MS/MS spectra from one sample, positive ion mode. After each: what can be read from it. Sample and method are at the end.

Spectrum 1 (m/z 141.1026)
* 70.065 -> 6 [C4H8N+ (loss of C3H5NO)]
* 82.065 -> 22 [C5H8N+ (loss of C2H5NO)]
* 85.076 -> 13 [C4H9N2+ (loss of C3H4O)]
* 98.060 -> 15 [C5H8NO+ (loss of C2H5N)]
* 99.092 -> 100 [C5H11N2+ (loss of C2H2O)]
* 100.076 -> 6 [C5H10NO+ (loss of C2H3N)]
* 110.060 -> 6 [C6H8NO+ (loss of CH5N)]
* 113.964 -> 16
* 124.076 -> 13 [C7H10NO+ (loss of NH3)]
* 141.103 -> 12 [C7H13N2O+ (precursor)]
Annotation?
Composition C7H13N2O+; not identified further. Observed at 0.6 min.

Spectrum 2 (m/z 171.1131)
* 70.066 -> 85 [C4H8N+]
* 98.060 -> 74 [C5H8NO+ (loss of C3H7NO)]
* 111.081 -> 27 [C7H11O+ (loss of CH4N2O)]
* 112.076 -> 38 [C6H10NO+ (loss of C2H5NO)]
* 115.087 -> 100 [C5H11N2O+ (loss of C3H4O)]
* 126.055 -> 28 [C6H8NO2+ (loss of C2H7N)]
* 126.092 -> 57 [C7H12NO+ (loss of CH3NO)]
* 143.118 -> 40 [C7H15N2O+ (loss of CO)]
* 154.087 -> 47 [C8H12NO2+ (loss of NH3)]
* 171.113 -> 42 [C8H15N2O2+ (precursor)]
What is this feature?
Composition C8H15N2O2+; not identified further. Observed at 0.6 min.

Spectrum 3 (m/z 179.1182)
* 70.066 -> 24 [C4H8N+]
* 105.034 -> 11 [C7H5O+ (loss of C3H10N2)]
* 109.077 -> 6 [C6H9N2+ (loss of C4H6O)]
* 111.092 -> 66 [C6H11N2+ (loss of C4H4O)]
* 134.097 -> 5 [C9H12N+ (loss of CH3NO)]
* 135.092 -> 16 [C8H11N2+ (loss of C2H4O)]
* 161.071 -> 6
* 161.108 -> 5 [C10H13N2+ (loss of H2O)]
* 162.092 -> 26 [C10H12NO+ (loss of NH3)]
* 179.118 -> 100 [C10H15N2O+ (precursor)]
Which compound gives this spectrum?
Composition C10H15N2O+; not identified further. Observed at 0.6 min.

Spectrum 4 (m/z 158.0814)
* 70.066 -> 100 [C4H8N+ (loss of C3H4O3)]
* 72.081 -> 7 [C4H10N+ (loss of C3H2O3)]
* 98.060 -> 9 [C5H8NO+ (loss of C2H4O2)]
* 106.992 -> 13
* 112.076 -> 96 [C6H10NO+ (loss of CH2O2)]
* 116.071 -> 30 [C5H10NO2+ (loss of C2H2O)]
* 128.951 -> 13
* 129.103 -> 9
* 140.071 -> 86 [C7H10NO2+ (loss of H2O)]
* 158.082 -> 25 [C7H12NO3+ (precursor)]
Best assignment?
Likely formula C7H11NO3 ([M+H]+, ion C7H12NO3+). Observed at 0.6 min.
Structure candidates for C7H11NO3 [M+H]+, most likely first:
  N-acetylproline, CC(=O)N1CCCC1C(=O)O, p=0.45
  none of these, p=0.55

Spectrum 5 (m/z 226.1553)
* 70.066 -> 86 [C4H8N+]
* 72.081 -> 21 [C4H10N+]
* 86.097 -> 27 [C5H12N+]
* 112.076 -> 21 [C6H10NO+]
* 113.071 -> 36 [C5H9N2O+]
* 116.071 -> 32 [C5H10NO2+]
* 127.087 -> 54 [C6H11N2O+ (loss of C5H9NO)]
* 181.097 -> 18 [C9H13N2O2+ (loss of C2H7N)]
* 181.134 -> 16 [C10H17N2O+ (loss of CH3NO)]
* 226.156 -> 100 [C11H20N3O2+ (precursor)]
What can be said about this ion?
Likely formula C11H19N3O2 ([M+H]+, ion C11H20N3O2+). Observed at 0.6 min.

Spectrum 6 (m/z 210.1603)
* 70.066 -> 39 [C4H8N+]
* 84.081 -> 14 [C5H10N+]
* 98.061 -> 9 [C5H8NO+]
* 99.092 -> 22 [C5H11N2+]
* 151.087 -> 10 [C8H11N2O+ (loss of C3H9N)]
* 165.103 -> 16 [C9H13N2O+ (loss of C2H7N)]
* 179.081 -> 9
* 193.098 -> 12
* 193.134 -> 24 [C11H17N2O+ (loss of NH3)]
* 210.161 -> 100 [C11H20N3O+ (precursor)]
Identity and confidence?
Composition C11H20N3O+; not identified further. Observed at 0.6 min.

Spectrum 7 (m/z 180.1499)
* 70.066 -> 17 [C4H8N+]
* 94.065 -> 5 [C6H8N+ (loss of C4H10N2)]
* 111.092 -> 100 [C6H11N2+ (loss of C4H7N)]
* 112.095 -> 13
* 136.076 -> 4
* 163.087 -> 5
* 163.123 -> 4
* 164.070 -> 4
* 180.150 -> 81 [C10H18N3+ (precursor)]
Identity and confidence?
Composition C10H18N3+; not identified further. Observed at 0.6 min.

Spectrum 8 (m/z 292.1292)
* 70.066 -> 8 [C4H8N+]
* 84.045 -> 17 [C4H6NO+]
* 107.049 -> 16 [C7H7O+]
* 136.076 -> 100 [C8H10NO+]
* 153.067 -> 13 [C7H9N2O2+]
* 177.102 -> 4 [C10H13N2O+]
* 202.087 -> 11 [C12H12NO2+ (loss of C2H6N2O2)]
* 247.108 -> 59 [C13H15N2O3+ (loss of CH3NO)]
* 248.111 -> 4
* 292.128 -> 4 [C14H18N3O4+ (precursor)]
Identity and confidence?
Composition C14H18N3O4+; not identified further. Observed at 0.7 min.
Structure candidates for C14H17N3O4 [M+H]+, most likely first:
  NC(=O)CCC1NC(=O)C(Cc2ccc(O)cc2)NC1=O (in silico), p=0.12
  none of these, p=0.88

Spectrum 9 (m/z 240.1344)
* 70.066 -> 100 [C4H8N+]
* 84.081 -> 30 [C5H10N+]
* 98.060 -> 44 [C5H8NO+]
* 98.096 -> 13 [C6H12N+]
* 101.060 -> 14 [C5H9O2+]
* 115.087 -> 54 [C5H11N2O+]
* 126.055 -> 21 [C6H8NO2+]
* 127.087 -> 30 [C6H11N2O+]
* 195.150 -> 13
* 222.124 -> 33 [C11H16N3O2+ (loss of H2O)]
Best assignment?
Composition C11H18N3O3+; not identified further. Observed at 0.7 min.

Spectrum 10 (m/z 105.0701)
* 53.039 -> 2 [C4H5+ (loss of C4H4)]
* 61.928 -> 1
* 77.039 -> 3 [C6H5+ (loss of C2H4)]
* 79.055 -> 22 [C6H7+ (loss of C2H2)]
* 95.049 -> 9
* 98.069 -> 1
* 103.054 -> 19
* 105.070 -> 100 [C8H9+ (precursor)]
What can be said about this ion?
Composition C8H9+; not identified further. Observed at 0.7 min.

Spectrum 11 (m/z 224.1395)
* 70.065 -> 8 [C4H8N+]
* 94.065 -> 5 [C6H8N+]
* 109.076 -> 6 [C6H9N2+]
* 111.092 -> 100 [C6H11N2+]
* 112.095 -> 3
* 114.055 -> 3
* 207.113 -> 4
* 224.140 -> 71 [C11H18N3O2+ (precursor)]
Which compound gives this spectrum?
Composition C11H18N3O2+; not identified further. Observed at 0.7 min.

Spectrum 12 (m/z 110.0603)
* 56.050 -> 19 [C3H6N+ (loss of C3H2O)]
* 67.055 -> 18 [C5H7+ (loss of HNCO)]
* 69.045 -> 22
* 69.070 -> 11
* 70.065 -> 84
* 83.060 -> 12
* 84.045 -> 100 [C4H6NO+ (loss of C2H2)]
* 84.081 -> 36
Annotation?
Composition C6H8NO+; not identified further. Observed at 0.7 min.

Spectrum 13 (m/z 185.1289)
* 70.066 -> 39 [C4H8N+]
* 72.081 -> 9 [C4H10N+]
* 112.076 -> 78 [C6H10NO+ (loss of C3H7NO)]
* 115.087 -> 16 [C5H11N2O+ (loss of C4H6O)]
* 126.092 -> 11 [C7H12NO+ (loss of C2H5NO)]
* 140.071 -> 33 [C7H10NO2+ (loss of C2H7N)]
* 154.086 -> 9 [C8H12NO2+ (loss of CH5N)]
* 155.118 -> 100 [C8H15N2O+ (loss of CH2O)]
* 167.119 -> 9 [C9H15N2O+ (loss of H2O)]
* 185.129 -> 39 [C9H17N2O2+ (precursor)]
What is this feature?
Composition C9H17N2O2+; not identified further. Observed at 0.7 min.

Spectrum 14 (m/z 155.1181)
* 69.070 -> 7 [C5H9+ (loss of C3H6N2O)]
* 70.066 -> 15 [C4H8N+ (loss of C4H7NO)]
* 84.081 -> 30 [C5H10N+ (loss of C3H5NO)]
* 86.097 -> 100 [C5H12N+ (loss of C3H3NO)]
* 110.060 -> 25 [C6H8NO+ (loss of C2H7N)]
* 126.092 -> 8 [C7H12NO+ (loss of CH3N)]
* 127.123 -> 11 [C7H15N2+ (loss of CO)]
* 138.055 -> 12
* 138.092 -> 15 [C8H12NO+ (loss of NH3)]
* 155.118 -> 84 [C8H15N2O+ (precursor)]
Best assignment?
Composition C8H15N2O+; not identified further. Observed at 0.7 min.

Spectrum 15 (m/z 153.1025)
* 70.066 -> 2 [C4H8N+ (loss of C4H5NO)]
* 84.081 -> 17 [C5H10N+ (loss of C3H3NO)]
* 86.097 -> 3 [C5H12N+ (loss of C3HNO)]
* 108.081 -> 2 [C7H10N+ (loss of CH3NO)]
* 110.060 -> 1 [C6H8NO+ (loss of C2H5N)]
* 112.076 -> 1 [C6H10NO+ (loss of C2H3N)]
* 126.092 -> 2 [C7H12NO+ (loss of HCN)]
* 136.076 -> 5 [C8H10NO+ (loss of NH3)]
* 138.079 -> 2
* 153.103 -> 100 [C8H13N2O+ (precursor)]
Best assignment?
Composition C8H13N2O+; not identified further. Observed at 0.8 min.

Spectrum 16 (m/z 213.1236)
* 68.050 -> 16 [C4H6N+]
* 70.066 -> 38 [C4H8N+]
* 72.081 -> 100 [C4H10N+]
* 86.060 -> 49 [C4H8NO+]
* 86.097 -> 22 [C5H12N+]
* 113.071 -> 15 [C5H9N2O+]
* 139.123 -> 32 [C8H15N2+ (loss of C2H2O3)]
* 167.118 -> 59 [C9H15N2O+ (loss of CH2O2)]
* 195.113 -> 28 [C10H15N2O2+ (loss of H2O)]
* 213.124 -> 94 [C10H17N2O3+ (precursor)]
What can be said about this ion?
Likely formula C10H16N2O3 ([M+H]+, ion C10H17N2O3+). Observed at 0.8 min.

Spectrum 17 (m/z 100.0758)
* 57.034 -> 7 [C3H5O+ (loss of C2H5N)]
* 57.070 -> 100 [C4H9+ (loss of HNCO)]
* 58.066 -> 11 [C3H8N+ (loss of C2H2O)]
* 60.045 -> 13 [C2H6NO+ (loss of C3H4)]
* 60.081 -> 20
* 67.055 -> 8
* 73.053 -> 9
* 74.097 -> 29
* 84.081 -> 39
* 85.065 -> 13
Identity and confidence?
Composition C5H10NO+; not identified further. Observed at 0.8 min.
Structure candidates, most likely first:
  Butyl isocyanate, CCCCN=C=O as [M+H]+, p=0.15
  Cyclopentenone, O=C1C=CCC1 as [M+NH4]+, p=0.04
  none of these, p=0.81

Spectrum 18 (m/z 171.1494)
* 70.066 -> 100 [C4H8N+]
* 71.069 -> 40
* 72.081 -> 64 [C4H10N+ (loss of C5H9NO)]
* 86.096 -> 30 [C5H12N+ (loss of C4H7NO)]
* 114.092 -> 80 [C6H12NO+ (loss of C3H7N)]
* 128.071 -> 37
* 129.102 -> 29 [C6H13N2O+ (loss of C3H6)]
* 142.086 -> 29
* 154.086 -> 44
* 156.102 -> 33
Which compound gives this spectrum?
Composition C9H19N2O+; not identified further. Observed at 0.8 min.

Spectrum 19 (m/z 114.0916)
* 55.055 -> 30 [C4H7+ (loss of C2H5NO)]
* 57.034 -> 24 [C3H5O+ (loss of C3H7N)]
* 58.029 -> 31 [C2H4NO+ (loss of C4H8)]
* 58.066 -> 100 [C3H8N+ (loss of C3H4O)]
* 68.050 -> 18 [C4H6N+ (loss of C2H6O)]
* 70.066 -> 31 [C4H8N+ (loss of C2H4O)]
* 72.938 -> 32
* 96.044 -> 12
* 96.081 -> 10 [C6H10N+ (loss of H2O)]
* 114.092 -> 98 [C6H12NO+ (precursor)]
What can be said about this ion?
Composition C6H12NO+; not identified further. Observed at 0.8 min.

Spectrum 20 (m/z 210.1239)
* 70.066 -> 53 [C4H8N+]
* 72.081 -> 43 [C4H10N+]
* 86.060 -> 32 [C4H8NO+]
* 86.097 -> 37 [C5H12N+]
* 99.092 -> 100 [C5H11N2+]
* 114.055 -> 25 [C5H8NO2+ (loss of C5H8N2)]
* 141.103 -> 24 [C7H13N2O+ (loss of C3H3NO)]
* 156.113 -> 33 [C7H14N3O+ (loss of C3H2O)]
* 167.118 -> 26 [C9H15N2O+ (loss of HNCO)]
* 181.133 -> 35
What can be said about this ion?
Tentative composition C10H16N3O2+. Observed at 0.8 min.

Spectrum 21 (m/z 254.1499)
* 70.066 -> 82 [C4H8N+]
* 84.081 -> 21 [C5H10N+]
* 96.081 -> 14 [C6H10N+]
* 112.076 -> 100 [C6H10NO+]
* 140.071 -> 52 [C7H10NO2+]
* 141.103 -> 16 [C7H13N2O+]
* 195.114 -> 23 [C10H15N2O2+ (loss of C2H5NO)]
* 209.129 -> 23 [C11H17N2O2+ (loss of CH3NO)]
* 236.140 -> 14 [C12H18N3O2+ (loss of H2O)]
* 254.149 -> 22 [C12H20N3O3+ (precursor)]
What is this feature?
Composition C12H20N3O3+; not identified further. Class: Carboxylic acids and derivatives. Observed at 0.8 min.

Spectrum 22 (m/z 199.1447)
* 70.065 -> 43 [C4H8N+]
* 72.081 -> 21 [C4H10N+]
* 84.081 -> 17 [C5H10N+]
* 86.097 -> 43 [C5H12N+]
* 101.071 -> 29 [C4H9N2O+ (loss of C6H10O)]
* 115.087 -> 17 [C5H11N2O+ (loss of C5H8O)]
* 140.071 -> 20 [C7H10NO2+ (loss of C3H9N)]
* 140.107 -> 20 [C8H14NO+ (loss of C2H5NO)]
* 169.134 -> 100 [C9H17N2O+ (loss of CH2O)]
* 199.144 -> 97 [C10H19N2O2+ (precursor)]
What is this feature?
Tentative composition C10H19N2O2+. Observed at 0.8 min.

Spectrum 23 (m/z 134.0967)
* 94.065 -> 6 [C6H8N+ (loss of C3H4)]
* 105.070 -> 100 [C8H9+ (loss of CH3N)]
* 109.076 -> 27
* 110.061 -> 3
Identity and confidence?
Composition C9H12N+; not identified further. May be an in-source fragment. Observed at 0.8 min.

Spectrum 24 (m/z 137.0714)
* 70.066 -> 1 [C4H8N+ (loss of C3HNO)]
* 80.050 -> 2 [C5H6N+ (loss of C2H3NO)]
* 82.065 -> 3 [C5H8N+ (loss of C2HNO)]
* 94.065 -> 5 [C6H8N+ (loss of HNCO)]
* 95.061 -> 3 [C5H7N2+ (loss of C2H2O)]
* 106.073 -> 2
* 109.076 -> 24 [C6H9N2+ (loss of CO)]
* 110.060 -> 3 [C6H8NO+ (loss of HCN)]
* 110.080 -> 3
* 137.071 -> 100 [C7H9N2O+ (precursor)]
Annotation?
Composition C7H9N2O+; not identified further. Observed at 0.8 min.

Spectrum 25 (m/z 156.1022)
* 70.066 -> 18 [C4H8N+ (loss of C4H6O2)]
* 81.034 -> 34 [C5H5O+ (loss of C3H9NO)]
* 86.097 -> 100 [C5H12N+ (loss of C3H2O2)]
* 110.060 -> 29 [C6H8NO+ (loss of C2H6O)]
* 114.092 -> 28 [C6H12NO+ (loss of C2H2O)]
* 137.108 -> 18
* 138.055 -> 18
* 138.092 -> 23 [C8H12NO+ (loss of H2O)]
* 139.087 -> 18
* 156.102 -> 77 [C8H14NO2+ (precursor)]
Identity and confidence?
Composition C8H14NO2+; not identified further. Observed at 0.9 min.

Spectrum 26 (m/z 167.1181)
* 70.066 -> 41 [C4H8N+ (loss of C5H7NO)]
* 72.081 -> 44 [C4H10N+ (loss of C5H5NO)]
* 81.070 -> 34 [C6H9+ (loss of C3H6N2O)]
* 98.060 -> 27 [C5H8NO+ (loss of C4H7N)]
* 109.065 -> 100 [C7H9O+ (loss of C2H6N2)]
* 109.076 -> 96 [C6H9N2+ (loss of C3H6O)]
* 123.081 -> 35 [C8H11O+ (loss of CH4N2)]
* 124.076 -> 86 [C7H10NO+ (loss of C2H5N)]
* 141.103 -> 54 [C7H13N2O+ (loss of C2H2)]
* 152.071 -> 72
Best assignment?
Composition C9H15N2O+; not identified further. Observed at 0.9 min.

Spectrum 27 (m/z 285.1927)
* 70.066 -> 100 [C4H8N+]
* 72.081 -> 15
* 84.081 -> 9
* 86.097 -> 30 [C5H12N+]
* 115.087 -> 14
* 127.087 -> 11
* 129.103 -> 36
* 183.150 -> 91 [C10H19N2O+]
* 188.140 -> 9 [C8H18N3O2+ (loss of C5H7NO)]
* 211.144 -> 16 [C11H19N2O2+ (loss of C2H6N2O)]
Which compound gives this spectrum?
C13H24N4O3, [M+H]+: Melanostatin or an isomer (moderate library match). C1(C(=O)NC(CC(C)C)C(=O)NCC(N)=O)CCCN1. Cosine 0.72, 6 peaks. Observed at 0.9 min.

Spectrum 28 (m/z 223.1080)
* 70.065 -> 7
* 120.081 -> 100 [C8H10N+ phenylalanine immonium]
* 121.084 -> 4
* 153.103 -> 5
* 166.087 -> 58 [C9H12NO2+ (piece *NC(Cc1ccccc1)C(=O)O)]
* 167.090 -> 4
* 177.102 -> 20 [C10H13N2O+ (loss of CH2O2)]
* 205.097 -> 3 [C11H13N2O2+ (loss of H2O)]
* 205.134 -> 3
What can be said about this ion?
Neutral formula C11H14N2O3 ([M+H]+); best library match Glycyl-L-phenylalanine, SMILES NCC(=O)NC(Cc1ccccc1)C(=O)O. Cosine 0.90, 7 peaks. Observed at 0.9 min.

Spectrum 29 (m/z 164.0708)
* 94.029 -> 4 [C5H4NO+ (loss of C4H6O)]
* 94.065 -> 10 [C6H8N+ (loss of C3H2O2)]
* 108.045 -> 100 [C6H6NO+ (loss of C3H4O)]
* 120.081 -> 5 [C8H10N+ (loss of CO2)]
* 124.076 -> 7
* 136.087 -> 6
* 137.071 -> 5
* 146.060 -> 29 [C9H8NO+ (loss of H2O)]
* 147.092 -> 4
* 164.070 -> 10 [C9H10NO2+ (precursor)]
What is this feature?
Composition C9H10NO2+; not identified further. Observed at 0.9 min.

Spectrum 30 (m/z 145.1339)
* 71.086 -> 9 [C5H11+ (loss of C2H6N2O)]
* 88.112 -> 100 [C5H14N+ (loss of C2H3NO)]
* 113.060 -> 4
* 145.134 -> 34 [C7H17N2O+ (precursor)]
Best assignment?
Likely formula C7H16N2O ([M+H]+, ion C7H17N2O+). Class: Carboxylic acids and derivatives. Observed at 0.9 min.

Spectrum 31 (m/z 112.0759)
* 58.029 -> 3 [C2H4NO+ (loss of C4H6)]
* 67.055 -> 7 [C5H7+ (loss of CH3NO)]
* 68.050 -> 4 [C4H6N+ (loss of C2H4O)]
* 69.070 -> 20 [C5H9+ (loss of HNCO)]
* 70.066 -> 3 [C4H8N+ (loss of C2H2O)]
* 70.074 -> 2
* 84.081 -> 9 [C5H10N+ (loss of CO)]
* 94.065 -> 4 [C6H8N+ (loss of H2O)]
* 95.049 -> 6 [C6H7O+ (loss of NH3)]
* 112.076 -> 100 [C6H10NO+ (precursor)]
Best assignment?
Composition C6H10NO+; not identified further. Observed at 0.9 min.

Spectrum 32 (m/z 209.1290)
* 70.066 -> 100 [C4H8N+]
* 97.076 -> 40 [C5H9N2+]
* 149.060 -> 50 [C9H9O2+ (loss of C2H8N2)]
* 151.087 -> 41 [C8H11N2O+ (loss of C3H6O)]
* 165.103 -> 47 [C9H13N2O+ (loss of C2H4O)]
* 167.118 -> 89 [C9H15N2O+ (loss of C2H2O)]
* 192.101 -> 62
* 193.097 -> 90 [C10H13N2O2+ (loss of CH4)]
* 193.133 -> 48
* 209.129 -> 74 [C11H17N2O2+ (precursor)]
What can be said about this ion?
Composition C11H17N2O2+; not identified further. Observed at 0.9 min.

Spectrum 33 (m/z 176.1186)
* 95.060 -> 5 [C5H7N2+ (loss of C5H7N)]
* 100.112 -> 2
* 108.045 -> 2
* 109.076 -> 12 [C6H9N2+ (loss of C4H5N)]
* 128.951 -> 3
* 136.099 -> 2 [C8H12N2+•]
* 149.071 -> 3
* 149.107 -> 5 [C9H13N2+ (loss of HCN)]
* 159.092 -> 5 [C10H11N2+ (loss of NH3)]
* 176.119 -> 100 [C10H14N3+ (precursor)]
Annotation?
Composition C10H14N3+; not identified further. Observed at 0.9 min.

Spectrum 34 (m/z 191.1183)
* 70.066 -> 100 [C4H8N+]
* 147.092 -> 25 [C9H11N2+ (loss of C2H4O)]
* 148.076 -> 41 [C9H10NO+ (loss of C2H5N)]
* 151.087 -> 36 [C8H11N2O+ (loss of C3H4)]
* 163.123 -> 27 [C10H15N2+ (loss of CO)]
* 165.102 -> 37 [C9H13N2O+ (loss of C2H2)]
* 175.087 -> 40 [C10H11N2O+ (loss of CH4)]
* 175.123 -> 28
* 176.071 -> 39
* 176.107 -> 51
Which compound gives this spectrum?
Tentative composition C11H15N2O+. Observed at 0.9 min.

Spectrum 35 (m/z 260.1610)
* 70.066 -> 18 [C4H8N+]
* 86.097 -> 100 [C5H12N+]
* 101.071 -> 28 [C4H9N2O+]
* 109.076 -> 28 [C6H9N2+]
* 123.092 -> 10 [C7H11N2+]
* 129.066 -> 29 [C5H9N2O2+]
* 132.102 -> 58 [C6H14NO2+]
* 143.118 -> 44 [C7H15N2O+]
* 189.124 -> 72 [C8H17N2O3+ (loss of C3H5NO)]
* 232.181 -> 7
Which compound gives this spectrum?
Likely formula C11H21N3O4 ([M+H]+, ion C11H22N3O4+). Observed at 0.9 min.
Structure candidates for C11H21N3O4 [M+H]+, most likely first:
  Ala-Gly-Leu, CC(C)CC(NC(=O)CNC(=O)C(C)N)C(=O)O, p=0.45
  Ala-Gly-Ile, CCC(C)C(NC(=O)CNC(=O)C(C)N)C(=O)O, p=0.07
  none of these, p=0.48

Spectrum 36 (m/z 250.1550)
* 70.065 -> 16 [C4H8N+]
* 84.081 -> 8 [C5H10N+]
* 127.087 -> 8 [C6H11N2O+]
* 135.056 -> 7 [C7H7N2O+]
* 163.050 -> 11 [C8H7N2O2+ (loss of C5H13N)]
* 175.087 -> 7 [C10H11N2O+ (loss of C3H9NO)]
* 232.108 -> 8
* 232.145 -> 8 [C13H18N3O+ (loss of H2O)]
* 233.129 -> 10 [C13H17N2O2+ (loss of NH3)]
* 250.155 -> 100 [C13H20N3O2+ (precursor)]
Identity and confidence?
Tentative composition C13H20N3O2+. Observed at 0.9 min.

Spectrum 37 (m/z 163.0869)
* 105.045 -> 41 [C6H5N2+ (loss of C3H6O)]
* 107.049 -> 64 [C7H7O+ (loss of C2H4N2)]
* 108.045 -> 100 [C6H6NO+ (loss of C3H5N)]
* 120.081 -> 19 [C8H10N+ (loss of HNCO)]
* 134.097 -> 35
* 137.071 -> 25 [C7H9N2O+ (loss of C2H2)]
* 138.092 -> 21
* 146.060 -> 56 [C9H8NO+ (loss of NH3)]
* 147.092 -> 27
* 148.076 -> 23
What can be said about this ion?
Composition C9H11N2O+; not identified further. Observed at 0.9 min.

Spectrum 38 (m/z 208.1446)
* 70.065 -> 41 [C4H8N+]
* 138.056 -> 14
* 139.051 -> 13
* 149.071 -> 14 [C8H9N2O+ (loss of C3H9N)]
* 163.087 -> 23 [C9H11N2O+ (loss of C2H7N)]
* 163.123 -> 24 [C10H15N2+ (loss of CH3NO)]
* 191.082 -> 31
* 191.118 -> 76 [C11H15N2O+ (loss of NH3)]
* 192.102 -> 22
* 208.145 -> 100 [C11H18N3O+ (precursor)]
Identity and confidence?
Composition C11H18N3O+; not identified further. Observed at 1.0 min.

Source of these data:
Source: Homo sapiens
Instrument: Q Exactive
This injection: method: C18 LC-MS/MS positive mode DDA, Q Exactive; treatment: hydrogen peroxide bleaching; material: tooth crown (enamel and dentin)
Dataset: phase 3 300 human teeth samples
